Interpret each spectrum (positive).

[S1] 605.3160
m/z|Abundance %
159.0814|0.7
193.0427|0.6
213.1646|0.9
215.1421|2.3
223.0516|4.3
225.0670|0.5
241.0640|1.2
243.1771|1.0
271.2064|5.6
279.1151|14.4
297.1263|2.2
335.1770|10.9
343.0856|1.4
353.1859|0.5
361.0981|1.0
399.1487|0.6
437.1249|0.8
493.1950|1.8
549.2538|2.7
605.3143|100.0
C33H50O6P2, seen as [M+H]+. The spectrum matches Bis (2,4-di-tert-butylphenyl) pentaerythritol diphosphite, CC(C)(C)c1ccc(OP2OCC3(CO2)COP(Oc2ccc(C(C)(C)C)cc2C(C)(C)C)OC3)c(C(C)(C)C)c1 (MSI level 2). Elutes at 7.5 min.
Fragment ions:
159.0814: C11H11O+
213.1646: C16H21+
215.1421: C15H19O+
223.0516: C11H12O3P+
271.2064: C19H27O+
279.1151: C15H20O3P+
605.3143: precursor

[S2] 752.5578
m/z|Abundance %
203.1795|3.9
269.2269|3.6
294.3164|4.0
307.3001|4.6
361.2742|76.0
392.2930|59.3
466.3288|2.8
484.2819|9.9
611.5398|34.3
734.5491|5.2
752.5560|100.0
Lipid PE O-38:5 (C43H78NO7P, [M+H]+); chains and positions are not fixed. Elutes at 7.3 min.
Fragment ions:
203.1795: C15H23+
269.2269: C20H29+
294.3164: C20H40N+
307.3001: C21H39O+
361.2742: C23H37O3+
484.2819: C25H43NO6P+
611.5398: C41H71O3+ loss of C2H8NO4P
734.5491: C43H77NO6P+ loss of H2O
752.5560: precursor

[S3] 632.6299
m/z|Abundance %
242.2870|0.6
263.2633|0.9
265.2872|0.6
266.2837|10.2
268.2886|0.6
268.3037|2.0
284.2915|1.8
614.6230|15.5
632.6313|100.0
Composition C42H82NO2+; not identified further. Elutes at 8.6 min.
Structure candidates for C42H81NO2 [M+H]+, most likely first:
N-[(E,2S,3R)-3-hydroxyoctadec-4-en-2-yl]tetracos-15-enamide, CCCCCCCCC=CCCCCCCCCCCCCCC(=O)NC(C)C(O)C=CCCCCCCCCCCCCC: 0.30
CCCCCCCCC=CCCCCCCCCCCCCCC(=O)NCCC(O)C=CCCCCCCCCCCCCC (in silico): 0.03
N-[(E,2R)-1-hydroxyoctadec-4-en-2-yl]tetracos-15-enamide, CCCCCCCCC=CCCCCCCCCCCCCCC(=O)NC(CO)CC=CCCCCCCCCCCCCC: 0.03
not listed: 0.64
Fragment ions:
266.2837: C18H36N+
614.6230: C42H80NO+ loss of H2O
632.6313: precursor

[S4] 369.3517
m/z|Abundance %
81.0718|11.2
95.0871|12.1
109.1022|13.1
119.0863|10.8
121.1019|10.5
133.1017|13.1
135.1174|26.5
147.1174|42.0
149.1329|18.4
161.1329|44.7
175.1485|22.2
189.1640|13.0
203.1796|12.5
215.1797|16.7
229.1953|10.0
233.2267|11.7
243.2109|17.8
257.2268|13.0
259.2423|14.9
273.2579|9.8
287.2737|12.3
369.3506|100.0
Composition C27H45+; not identified further. Likely class: Steroids and steroid derivatives. Elutes at 10.9 min.
Fragment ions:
109.1022: C8H13+
119.0863: C9H11+
121.1019: C9H13+
133.1017: C10H13+
135.1174: C10H15+
147.1174: C11H15+
149.1329: C11H17+
161.1329: C12H17+
175.1485: C13H19+ loss of C14H26
189.1640: C14H21+ loss of C13H24
203.1796: C15H23+ loss of C12H22
215.1797: C16H23+ loss of C11H22
229.1953: C17H25+ loss of C10H20
233.2267: C17H29+ loss of C10H16
243.2109: C18H27+ loss of C9H18
257.2268: C19H29+ loss of C8H16
259.2423: C19H31+ loss of C8H14
273.2579: C20H33+ loss of C7H12
287.2737: C21H35+ loss of C6H10
369.3506: precursor

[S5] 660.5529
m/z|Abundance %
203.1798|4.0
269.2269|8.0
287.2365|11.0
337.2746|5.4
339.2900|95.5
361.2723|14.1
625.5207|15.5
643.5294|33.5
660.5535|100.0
[M+NH4]+ of DG 18:1_20:4, C41H70O5 (rule-based lipid annotation). Elutes at 7.6 min.
Fragment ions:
203.1798: C15H23+
269.2269: C20H29+
287.2365: C20H31O+
337.2746: C21H37O3+
339.2900: C21H39O3+
361.2723: C23H37O3+
625.5207: C41H69O4+ loss of H2O + NH3
643.5294: C41H71O5+ loss of NH3
660.5535: precursor

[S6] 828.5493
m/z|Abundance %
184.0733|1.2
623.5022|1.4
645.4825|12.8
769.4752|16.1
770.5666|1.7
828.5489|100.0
Ion C46H80NNaO8P+, likely [M+Na]+ of C46H80NO8P; structure open. Likely class: Glycerophospholipids. Elutes at 6.1 min.
Fragment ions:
769.4752: C43H71NaO8P+ loss of C3H9N
828.5489: precursor

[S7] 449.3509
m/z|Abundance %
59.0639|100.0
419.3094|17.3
Unassigned. Elutes at 7.4 min.

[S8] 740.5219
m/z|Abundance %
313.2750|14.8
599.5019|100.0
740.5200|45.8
Composition C41H75NO8P+; not identified further. Likely class: Glycerophospholipids. Elutes at 6.3 min.
Fragment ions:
313.2750: C19H37O3+
599.5019: C39H67O4+ loss of C2H8NO4P
740.5200: precursor

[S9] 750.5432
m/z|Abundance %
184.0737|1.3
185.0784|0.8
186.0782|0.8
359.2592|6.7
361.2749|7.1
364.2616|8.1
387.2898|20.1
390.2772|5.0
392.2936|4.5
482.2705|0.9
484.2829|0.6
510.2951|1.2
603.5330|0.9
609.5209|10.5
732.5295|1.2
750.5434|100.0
Composition C43H77NO7P+; not identified further. Likely class: Glycerophospholipids. Elutes at 6.9 min.
Fragment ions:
184.0737: C5H15NO4P+
359.2592: C23H35O3+
361.2749: C23H37O3+
364.2616: C18H39NO4P+
387.2898: C25H39O3+
390.2772: C20H41NO4P+
482.2705: C25H41NO6P+
603.5330: C39H71O4+ loss of C4H6NO3P
732.5295: C43H75NO6P+ loss of H2O
750.5434: precursor

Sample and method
Sample origin: Homo sapiens
Sample metadata: clinical group: scleroderma, low risk of PAH; material: plasma; treatment: peak exercise; method: reversed-phase LC-MS, positive mode, QTOF
Data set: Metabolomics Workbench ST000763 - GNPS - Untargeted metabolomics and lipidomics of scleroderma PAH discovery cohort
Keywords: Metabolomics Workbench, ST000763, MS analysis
